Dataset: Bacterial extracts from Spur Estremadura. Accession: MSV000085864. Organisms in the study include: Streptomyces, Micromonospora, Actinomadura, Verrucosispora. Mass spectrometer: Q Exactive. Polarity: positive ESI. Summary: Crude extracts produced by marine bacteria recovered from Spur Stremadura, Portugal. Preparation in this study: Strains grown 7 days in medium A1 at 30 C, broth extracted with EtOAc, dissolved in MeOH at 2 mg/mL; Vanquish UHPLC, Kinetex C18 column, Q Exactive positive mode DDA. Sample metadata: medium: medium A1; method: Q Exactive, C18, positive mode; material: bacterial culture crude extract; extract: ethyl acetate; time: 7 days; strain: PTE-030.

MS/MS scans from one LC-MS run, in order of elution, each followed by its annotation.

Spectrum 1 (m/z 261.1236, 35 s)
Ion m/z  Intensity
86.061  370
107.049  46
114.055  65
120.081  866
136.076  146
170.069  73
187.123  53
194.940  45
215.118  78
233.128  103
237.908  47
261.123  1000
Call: [M+H]+ of C14H16N2O3. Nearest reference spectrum cyclo(-L-Phe-D-6-Hyp), O=C1C(Cc2ccccc2)NC(=O)C2(O)CCCN12; the fit is partial, so an isomer is as likely. Ambiguous: cyclo(Phe-4-Hyp) (O=C1NC(Cc2ccccc2)C(=O)N2CC(O)CC12) fits too. Belongs to Carboxylic acids and derivatives.
Fragment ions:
  261.123: C14H17N2O3+ precursor
  215.118: C13H15N2O+ (CH2O2 lost)
  187.123: C12H15N2+ (C2H2O3 lost)
  120.081: C8H10N+
  114.055: C5H8NO2+
  86.061: C4H8NO+

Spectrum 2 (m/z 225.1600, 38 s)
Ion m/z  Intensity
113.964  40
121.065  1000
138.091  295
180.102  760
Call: The ion is C12H21N2O2+. Class: Phenols. Estimated probability 1.00.
Fragment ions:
  180.102: C10H14NO2+ (C2H7N lost)
  138.091: C8H12NO+ (C4H9NO lost)
  121.065: C8H9O+

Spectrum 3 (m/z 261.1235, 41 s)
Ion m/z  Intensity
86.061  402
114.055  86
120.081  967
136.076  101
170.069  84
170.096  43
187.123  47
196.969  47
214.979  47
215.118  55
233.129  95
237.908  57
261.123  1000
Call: Formula C14H16N2O3, ion [M+H]+. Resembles cyclo(-L-Phe-D-6-Hyp) (C1CCC2(O)C(=O)NC(Cc3ccccc3)C(=O)N12) but not peak for peak; possibly an isomer. Alternative with the same formula: cyclo(Phe-4-Hyp) (O=C1NC(Cc2ccccc2)C(=O)N2CC(O)CC12). Compound class: Carboxylic acids and derivatives.
Fragment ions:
  261.123: C14H17N2O3+ precursor
  215.118: C13H15N2O+ (CH2O2 lost)
  187.123: C12H15N2+ (C2H2O3 lost)
  170.096: C12H12N+ (C2H5NO3 lost)
  120.081: C8H10N+
  114.055: C5H8NO2+
  86.061: C4H8NO+

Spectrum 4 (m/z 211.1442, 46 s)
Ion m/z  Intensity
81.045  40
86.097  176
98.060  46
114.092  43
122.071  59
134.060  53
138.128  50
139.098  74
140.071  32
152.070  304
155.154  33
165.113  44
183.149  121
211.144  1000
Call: Ion C11H19N2O2+, likely [M+H]+ of C11H18N2O2; structure open. Class: Carboxylic acids and derivatives. Estimated probability 0.97.
Fragment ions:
  211.144: C11H19N2O2+ precursor
  183.149: C10H19N2O+ (CO lost)
  155.154: C9H19N2+ (C2O2 lost)
  152.070: C8H10NO2+ (C3H9N lost)
  140.071: C7H10NO2+ (C4H9N lost)
  138.128: C9H16N+ (C2H3NO2 lost)
  134.060: C8H8NO+ (C3H11NO lost)
  114.092: C6H12NO+ (C5H7NO lost)
  98.060: C5H8NO+
  86.097: C5H12N+
  81.045: C4H5N2+
Chance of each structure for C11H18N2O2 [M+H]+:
  36% Cyclo(proline-leucine), CC(C)CC1NC(=O)C2CCCN2C1=O
  64% other

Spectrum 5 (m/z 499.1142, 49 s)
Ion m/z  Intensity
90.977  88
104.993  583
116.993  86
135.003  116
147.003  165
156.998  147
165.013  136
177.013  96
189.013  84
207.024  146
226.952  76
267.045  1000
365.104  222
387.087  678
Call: Not annotated.
